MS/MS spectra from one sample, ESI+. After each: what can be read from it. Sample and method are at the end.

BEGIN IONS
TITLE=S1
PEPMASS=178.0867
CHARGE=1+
178.0867 100 C10H12NO2+ precursor
160.0759 44 C10H10NO+
119.0494 36 C8H7O+
73.0287 30 C3H5O2+
58.0657 17 C3H8N+
121.0651 13 C8H9O+
81.0701 13 C6H9+
132.0811 13 C9H10N+
91.0543 12 C7H7+
134.0970 11 C9H12N+
99.0806 9
133.1018 8
147.0444 7 C9H7O2+
105.0701 7 C8H9+
85.0285 5 C4H5O2+
59.0497 5 C3H7O+
161.0793 4
151.1118 4
91.8913 4
161.0595 4 C10H9O2+
88.0215 4
93.0700 4 C7H9+
94.0413 4
131.9749 4
137.0968 4
150.0925 4 C9H12NO+
115.9794 3
133.0650 3 C9H9O+
END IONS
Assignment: The ion is C10H12NO2+. (p = 0.99). Retention time: 119 s.

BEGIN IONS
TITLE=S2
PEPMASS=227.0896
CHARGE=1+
167.0705 100 C9H11O3+
227.0893 87 C9H16NaO5+ precursor
90.9768 49
183.1024 17
149.0603 13 C9H9O2+
109.1015 13 C8H13+
165.0916 13
177.0552 13
149.0966 10
191.1185 10
209.0814 10
107.0858 9 C8H11+
105.0702 9 C8H9+
109.0652 9 C7H9O+
121.0653 8 C8H9O+
93.0701 8 C7H9+
86.0967 8
99.0442 8 C5H7O2+
95.0495 8 C6H7O+
123.0809 8 C8H11O+
210.1137 8
195.0663 7
125.0601 7 C7H9O2+
112.0491 7
181.0499 7
149.1077 7
137.0604 6 C8H9O2+
181.0869 6
END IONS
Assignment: C9H16NaO5+; most likely C9H16O5 as [M+Na]+. No structure assigned. This ion alone may not settle the call. (p = 0.92). Retention time: 109 s.

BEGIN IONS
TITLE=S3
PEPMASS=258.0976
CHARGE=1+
205.0499 100 C11H9O4+
107.0493 100 C7H7O+
161.0598 89 C10H9O2+
195.0657 75 C10H11O4+
177.0549 36 C10H9O3+
223.0603 26 C11H11O5+
133.0651 26 C9H9O+
206.0532 13
162.0632 9
196.0691 9
108.0526 8
130.1091 5
139.0757 4
178.0583 4
187.0393 4
224.0637 4
241.0709 4
134.0685 3
134.0815 2
END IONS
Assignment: C11H16NO6+; most likely C11H12O6 as [M+NH4]+. No structure assigned. (p = 0.98). Retention time: 130 s.
Chance of each structure for C11H12O6 [M+NH4]+: Eucomic acid, O=C(O)CC(O)(Cc1ccc(O)cc1)C(=O)O (32%); something else (68%)

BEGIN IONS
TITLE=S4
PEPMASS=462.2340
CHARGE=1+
265.1438 100 C15H21O4+
247.1332 34 C15H19O3+
266.1472 17
203.1073 14 C13H15O2+
135.0808 10 C9H11O+
175.0757 10 C11H11O2+
229.1225 8 C15H17O2+
201.1280 7 C14H17O+
217.1228 7 C14H17O2+
175.1121 6 C12H15O+
187.1124 6 C13H15O+
161.0963 6 C11H13O+
248.1366 5
157.1013 5 C12H13+
211.1125 5 C15H15O+
165.0912 5 C10H13O2+
199.1125 4 C14H15O+
193.0865 4 C11H13O3+
159.0806 4 C11H11O+
85.0286 4
159.1173 4
111.0443 4
119.0859 4
95.0493 3
109.0650 3
235.1336 3
105.0702 3
189.0916 3
END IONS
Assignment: C21H36NO10+; most likely C21H32O10 as [M+NH4]+. No structure assigned. Class: Prenol lipids. (p = 0.99). Retention time: 114 s.
Chance of each structure for C21H32O10 [M+NH4]+: dihydrophaseic acid 4-O-glucoside, CC(C=CC1(O)C2(C)COC1(C)CC(OC1OC(CO)C(O)C(O)C1O)C2)=CC(=O)O (28%); CC1C2(OC3OC(CO)C(O)C(O)C3O)CC34CC(=O)OC3(CC(O)C4C)C1(C)CO2 (5%); something else (67%)

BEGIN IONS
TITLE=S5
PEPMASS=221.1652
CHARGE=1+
221.1651 100 C13H21N2O+ precursor
86.0966 100 C5H12N+
204.1388 51 C13H18NO+
91.0543 26 C7H7+
178.1230 20 C11H16NO+
119.0494 18 C8H7O+
58.0656 18 C3H8N+
190.0503 15
120.0810 14 C8H10N+
163.1231 11 C10H15N2+
95.0493 8 C6H7O+
103.1231 7 C5H15N2+
205.1423 7
87.0999 6
163.0392 6
135.0444 5
90.9767 5
148.0760 4 C9H10NO+
69.0703 4 C5H9+
170.0638 4
162.0551 3
213.0661 2
125.0059 2
136.0761 2
120.0464 2
124.0761 2
END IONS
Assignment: C13H21N2O+; most likely C13H20N2O as [M+H]+. No structure assigned. (p = 0.93). Retention time: 114 s.
Chance of each structure for C13H20N2O [M+H]+: N-(5-aminopentyl)-2-phenylacetamide, NCCCCCNC(=O)Cc1ccccc1 (in silico) (20%); something else (80%)

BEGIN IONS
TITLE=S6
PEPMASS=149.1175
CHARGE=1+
59.0496 100 C3H7O+
73.0651 96 C4H9O+
128.0196 77
100.0245 32
105.0337 18
110.0089 14
105.0035 13
82.0140 10
146.0301 8
86.9927 8
123.0807 8
89.0600 6 C4H9O2+
105.0703 6
87.0443 5 C4H7O2+
130.9670 5
56.0501 4
118.0352 4
60.0530 4
105.9634 4
104.0530 3
107.0858 3
72.0448 3
89.9400 3
133.0320 3
121.0288 3
84.0446 3
132.0660 3
57.0341 3
END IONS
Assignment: C7H17O3+; most likely C7H16O3 as [M+H]+. No structure assigned. Class: Organooxygen compounds. (p = 0.96). Retention time: 111 s.

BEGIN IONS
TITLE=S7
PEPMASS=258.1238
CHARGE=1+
240.1133 100 C14H14N3O+
98.0965 31 C6H12N+
258.1234 19 C14H16N3O2+ precursor
241.1171 18
99.0442 15 C5H7O2+
86.0966 12
107.0493 11 C7H7O+
111.0804 10 C7H11O+
211.1108 10
195.1018 9
140.1438 9
205.0498 9
95.0493 9 C6H7O+
241.1069 9
86.0602 8 C4H8NO+
223.0968 8
181.0862 8
126.0551 8 C6H8NO2+
145.1339 8
130.1091 8
212.1182 7 C13H14N3+
113.0823 7
177.0912 7 C11H13O2+
161.0600 7 C10H9O2+
109.0649 7 C7H9O+
223.1329 7
195.0659 7
177.0549 6
END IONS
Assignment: C14H16N3O2+; most likely C14H15N3O2 as [M+H]+. No structure assigned. (p = 0.85). Retention time: 122 s.

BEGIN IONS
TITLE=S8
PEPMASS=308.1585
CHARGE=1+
308.1585 100 C13H23N3NaO4+ precursor
211.1057 56 C8H16N2NaO3+
197.0901 29 C7H14N2NaO3+
138.0528 18 C5H9NNaO2+
227.1644 12
127.1120 12 C8H15O+
209.1537 10 C11H19N3O+•
109.1014 9 C8H13+
84.0810 8 C5H10N+
99.0442 7 C5H7O2+
123.0807 6 C8H11O+
130.0866 6 C6H12NO2+
133.1016 6 C10H13+
151.1120 5 C10H15O+
98.0213 5 C2H5NNaO2+
154.0840 4 C6H13NNaO2+
71.0495 4 C4H7O+
191.1436 4
95.0493 4 C6H7O+
86.0966 3 C5H12N+
291.1342 3
197.0534 3 C6H10N2NaO4+
137.0463 3
212.1093 3
85.0651 3 C5H9O+
125.0061 3
228.1677 3
70.0655 3 C4H8N+
END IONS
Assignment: C13H23N3NaO4+; most likely C13H23N3O4 as [M+Na]+. No structure assigned. (p = 0.96). Retention time: 123 s.

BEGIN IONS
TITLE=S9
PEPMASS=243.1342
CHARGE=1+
86.0966 100 C5H12N+
197.1290 89 C10H17N2O2+
84.0446 75 C4H6NO+
132.1022 49 C6H14NO2+
129.0661 41 C5H9N2O2+
243.1338 11 C11H19N2O4+ precursor
198.1324 10
69.0702 7 C5H9+
86.0602 6
87.0999 5
169.1337 5 C9H17N2O+
85.0479 4
133.1055 4
143.1069 3
95.0492 3
130.0696 2
225.1233 2 C11H17N2O3+
END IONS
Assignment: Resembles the [M+H]+ spectrum of Pyroglutamylvaline (CC(C)C(NC(=O)C1CCC(=O)N1)C(=O)O, m/z 229.1183); the precursor differs by +CH2. 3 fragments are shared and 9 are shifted. Formula C11H18N2O4, [M+H]+. Most simply one more CH2 (methylated form or homolog), position undetermined. The scaffold is a hypothesis. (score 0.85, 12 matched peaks). Retention time: 133 s.

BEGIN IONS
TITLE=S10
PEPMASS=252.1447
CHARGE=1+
217.1073 100 C10H17O5+
143.0706 65 C7H11O3+
125.0600 20 C7H9O2+
161.0810 19 C7H13O4+
69.0702 14 C5H9+
235.0968 11
218.1106 11
97.0649 9 C6H9O+
199.0971 7 C10H15O4+
115.0756 5 C6H11O2+
217.0865 5
144.0739 5
108.0446 5
166.0865 3
189.0915 3
95.0491 2
79.0544 2
192.0659 2
205.0863 2
153.0912 2
73.0651 2
81.0700 2
93.0700 2
END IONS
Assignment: C10H22NO6+; most likely C10H18O6 as [M+NH4]+. No structure assigned. (p = 0.98). Retention time: 132 s.
Chance of each structure for C10H18O6 [M+NH4]+: 7-(2,3-dihydroxypropoxy)-7-oxoheptanoic acid, O=C(O)CCCCCC(=O)OCC(O)CO (in silico) (13%); O=C(O)CCCCCC(=O)OC(CO)CO (in silico) (5%); something else (82%)

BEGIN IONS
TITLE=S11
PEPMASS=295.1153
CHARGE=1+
136.0622 100 C5H6N5+
162.0412 55 C6H4N5O+
134.0815 39 C5H12NO3+
136.0761 20 C8H10NO+
116.0709 19 C5H10NO2+
130.0866 12 C6H12NO2+
86.0965 10 C5H12N+
295.1152 9 C11H15N6O4+ precursor
84.0809 9 C5H10N+
96.0445 8 C5H6NO+
72.0811 5 C4H10N+
126.0553 5 C6H8NO2+
137.0656 5
74.0604 5 C3H8NO+
163.0445 4
102.0915 3
95.0493 3
132.0483 2
END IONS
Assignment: C11H15N6O4+; most likely C11H14N6O4 as [M+H]+. No structure assigned. (p = 0.95). Retention time: 127 s.
Chance of each structure for C11H14N6O4 [M+H]+: COC(=O)C(NC(=O)Nc1ncnc2nc[nH]c12)C(C)O (in silico) (21%); something else (79%)

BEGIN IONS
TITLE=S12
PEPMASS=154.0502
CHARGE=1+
140.0346 100 C6H6NO3+
112.0395 27 C5H6NO2+
154.0501 15 C7H8NO3+ precursor
99.0442 9 C5H7O2+
95.0492 7 C6H7O+
93.0700 7
95.0856 7
113.9640 6
109.1014 6
109.0650 5
141.0377 5
97.0650 5
111.0807 4
137.0601 4
71.0495 4
67.0546 3
126.0552 3
137.0965 3
136.0762 3
137.0714 3
81.0701 3
126.0916 3
130.0173 3
113.0428 2
51.9405 2
112.0761 2
107.0858 2
END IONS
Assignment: C7H8NO3+; most likely C7H7NO3 as [M+H]+. No structure assigned. (p = 0.98). Retention time: 108 s.

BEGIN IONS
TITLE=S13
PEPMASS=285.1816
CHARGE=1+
116.0708 100 C5H10NO2+
267.1704 70 C14H23N2O3+
143.1182 38 C7H15N2O+
249.1599 36 C14H21N2O2+
86.0966 18 C5H12N+
70.0655 16 C4H8N+
285.1814 15 C14H25N2O4+ precursor
268.1741 12
113.0823 8
171.1131 7 C8H15N2O2+
134.0968 5 C9H12N+
221.1649 5 C13H21N2O+
125.0060 5
250.1636 5
114.0916 4 C6H12NO+
146.0749 4
170.0638 3
253.0865 3
138.0917 3
117.0741 2
147.0589 2
197.1291 2
130.1091 2
225.0139 2
105.0701 2
75.0555 2
269.1859 2
84.0809 2
END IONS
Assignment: Tentative composition C14H25N2O4+. (p = 0.82). Retention time: 126 s.

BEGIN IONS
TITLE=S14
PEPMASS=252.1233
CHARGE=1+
206.1179 100 C12H16NO2+
146.0968 66 C10H12N+
252.1230 39 C13H18NO4+ precursor
210.0676 33
192.1022 29 C11H14NO2+
207.1216 17
94.0416 12 C6H6O+•
143.0708 10 C7H11O3+
87.0444 9 C4H7O2+
95.0494 7 C6H7O+
120.0813 6 C8H10N+
147.1003 6
189.1030 6
135.0809 6 C9H11O+
217.1080 6
120.0465 6
119.0733 6
125.0061 6
124.0762 5 C7H10NO+
161.0809 5 C7H13O4+
134.0970 5 C9H12N+
236.1284 4
137.0600 4 C8H9O2+
107.0858 4
216.0500 4
162.0914 4
119.0862 3
93.0702 3
END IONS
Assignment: C13H18NO4+; most likely C13H17NO4 as [M+H]+. No structure assigned. Class: Carboxylic acids and derivatives. (p = 0.91). Retention time: 118 s.
Chance of each structure for C13H17NO4 [M+H]+: 1-methyl hydrogen 3-phenyl-2(s),2'(s)-iminodipropionate, COC(=O)C(Cc1ccccc1)NC(C)C(=O)O (18%); COC(=O)C(C)NC(Cc1ccccc1)C(=O)O (in silico) (4%); something else (78%)

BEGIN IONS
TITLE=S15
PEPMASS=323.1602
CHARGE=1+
144.0811 100 C10H10N+
185.1079 44 C12H13N2+
128.0709 24 C6H10NO2+
305.1499 23 C16H21N2O4+
276.1228 15 C15H18NO4+
288.1231 15 C16H18NO4+
323.1611 14 C16H23N2O5+ precursor
145.0846 12
159.0767 9 C6H11N2O3+
156.0809 9 C11H10N+
107.0494 7 C7H7O+
174.0765 6 C7H12NO4+
132.0659 6 C5H10NO3+
306.1537 6
186.1111 6
287.1393 5 C16H19N2O3+
100.0757 5 C5H10NO+
258.1124 4 C15H16NO3+
307.1294 4
70.0655 4
158.0965 3
86.0966 3
86.0602 3
84.0809 3
221.8618 3
295.1119 3
186.0918 3
91.8906 2
END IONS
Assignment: C16H23N2O5+; most likely C16H22N2O5 as [M+H]+. No structure assigned. (p = 0.94). Retention time: 106 s.
Chance of each structure for C16H22N2O5 [M+H]+: OCC1OC(O)C(NCCc2c[nH]c3ccccc23)C(O)C1O (in silico) (7%); NCCc1cn(C2OC(CO)C(O)C(O)C2O)c2ccccc12 (6%); OCC1OC(NCCc2c[nH]c3ccccc23)C(O)C(O)C1O (in silico) (3%); something else (84%)

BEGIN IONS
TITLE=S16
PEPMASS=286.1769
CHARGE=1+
116.0709 100 C5H10NO2+
143.1182 37 C7H15N2O+
86.0966 21 C5H12N+
70.0655 13 C4H8N+
129.1026 7 C6H13N2O+
171.1130 6 C8H15N2O2+
117.0741 5
264.0181 4
144.1214 3
282.0288 2
128.1071 2
END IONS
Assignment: C13H24N3O4+; most likely C13H23N3O4 as [M+H]+. No structure assigned. Class: Carboxylic acids and derivatives. (p = 0.98). Retention time: 121 s.
Chance of each structure for C13H23N3O4 [M+H]+: Ala-Val-Pro, CC(N)C(=O)NC(C(=O)N1CCCC1C(=O)O)C(C)C (51%); Val-Ala-Pro, CC(NC(=O)C(N)C(C)C)C(=O)N1CCCC1C(=O)O (4%); CC(C)CC(N)C(=O)NCC(=O)N1CCCC1C(=O)O (4%); something else (41%)

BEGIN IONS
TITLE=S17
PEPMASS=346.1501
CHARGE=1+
85.0286 100 C4H5O2+
107.0493 85 C7H7O+
149.0601 35 C9H9O2+
145.0498 34 C6H9O4+
86.0966 30
127.0394 28 C6H7O3+
97.0285 23 C5H5O2+
116.0709 15
134.0967 14
126.0918 13
173.0602 11 C11H9O2+
99.0442 11 C5H7O2+
180.0869 11 C6H14NO5+
69.0339 11 C4H5O+
215.0712 10 C13H11O3+
105.0699 9 C8H9+
167.0707 9 C9H11O3+
80.9650 8
81.0337 8 C5H5O+
199.1810 8
289.1557 7
108.0525 7
86.0227 6
57.0337 6 C3H5O+
91.0391 6 C3H7O3+
183.0668 6
61.0289 5 C2H5O2+
51.9973 5
END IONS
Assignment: The ion is C15H24NO8+. Class: Organooxygen compounds. (p = 1.00). Retention time: 105 s.

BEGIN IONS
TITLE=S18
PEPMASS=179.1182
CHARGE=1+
120.0811 100 C8H10N+
100.0758 59 C5H10NO+
73.0287 11
121.0844 10
94.0653 8 C6H8N+
111.9686 7
85.0286 7
119.0494 7 C8H7O+
121.0651 6 C8H9O+
127.0395 5
58.0657 4 C3H8N+
179.1187 3 C10H15N2O+ precursor
147.0446 3
72.0448 3
145.0502 3
162.0763 3
91.0544 3
162.0553 3
97.0287 3
69.0339 2
139.9640 2
101.0794 2
134.0971 2
137.0966 2
55.0185 2
END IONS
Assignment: The ion is C10H15N2O+. (p = 0.99). Retention time: 111 s.

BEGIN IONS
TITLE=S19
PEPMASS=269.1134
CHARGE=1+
205.0975 100 C11H13N2O2+
178.0865 79 C10H12NO2+
134.0967 62 C9H12N+
161.1075 43 C10H13N2+
269.1135 20 C12H17N2O5+ precursor
206.1010 14
223.1078 14 C11H15N2O3+
197.1289 13 C10H17N2O2+
84.0809 9 C5H10N+
179.0899 8
135.1000 6
130.0866 6 C6H12NO2+
162.1108 5
179.1181 5 C10H15N2O+
225.1235 4 C11H17N2O3+
131.0640 4
250.1440 3
138.0553 3
207.0999 3
99.0442 3
162.0915 2
160.0758 2
END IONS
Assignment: C12H17N2O5+; most likely C12H16N2O5 as [M+H]+. No structure assigned. (p = 0.99). Retention time: 129 s.
Chance of each structure for C12H16N2O5 [M+H]+: NC(CCCCn1c(C=O)ccc1C(=O)O)C(=O)O (in silico) (18%); something else (82%)

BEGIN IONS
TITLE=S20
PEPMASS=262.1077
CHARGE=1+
262.1076 100 C14H16NO4+ precursor
130.0866 81 C6H12NO2+
126.0553 27 C6H8NO2+
108.0446 15 C6H6NO+
84.0810 14 C5H10N+
188.0713 13 C11H10NO2+
95.0493 12 C6H7O+
247.0841 9 C13H13NO4+•
230.0816 8 C13H12NO3+
125.0600 7 C7H9O2+
163.1120 6 C11H15O+
167.1069 6
201.1028 6
169.0865 6 C9H13O3+
87.0442 6 C4H7O2+
155.0706 6 C8H11O3+
109.0648 6 C7H9O+
127.0758 5 C7H11O2+
209.1174 5
112.0632 5
227.1281 5
121.1016 5 C9H13+
104.0529 4
107.0859 4 C8H11+
69.0339 4 C4H5O+
99.0442 4 C5H7O2+
123.0806 4 C8H11O+
111.0441 4 C6H7O2+
END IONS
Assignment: C14H16NO4+; most likely C14H15NO4 as [M+H]+. No structure assigned. (p = 0.77). Retention time: 118 s.

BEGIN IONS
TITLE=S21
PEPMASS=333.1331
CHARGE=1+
167.0705 100 C9H11O3+
137.0601 94 C8H9O2+
149.0601 25 C9H9O2+
129.1026 9
168.0740 9
138.0633 8
105.0701 7 C8H9+
86.0966 6
143.1184 5
157.0975 4
72.0811 4
132.1023 4
70.0656 4
95.0493 4
165.0914 4
150.0634 3
116.0711 3
84.0809 3
282.0289 3
161.0598 3
283.0964 3
264.0184 2
99.0441 2
109.0650 2
174.9881 2
281.1381 2
181.0864 2
102.0551 2
END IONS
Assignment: The ion is C18H21O6+. (p = 1.00). Retention time: 121 s.

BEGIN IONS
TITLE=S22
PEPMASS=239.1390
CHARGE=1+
221.1287 100 C12H17N2O2+
175.1233 34 C11H15N2+
239.1392 26 C12H19N2O3+ precursor
222.1322 16
107.0606 7 C6H7N2+
107.0493 4 C7H7O+
176.1266 4
89.0599 2
111.0807 2
161.0599 2
END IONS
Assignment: C12H19N2O3+; most likely C12H18N2O3 as [M+H]+. No structure assigned. Class: Carboxylic acids and derivatives. (p = 0.98). Retention time: 134 s.

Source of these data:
Organism or sample type: Homo sapiens
Acquired on: Q Exactive
Study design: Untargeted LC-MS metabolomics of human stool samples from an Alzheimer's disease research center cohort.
Material: stool
Title: U19 Stanford ADRC Samples
Repository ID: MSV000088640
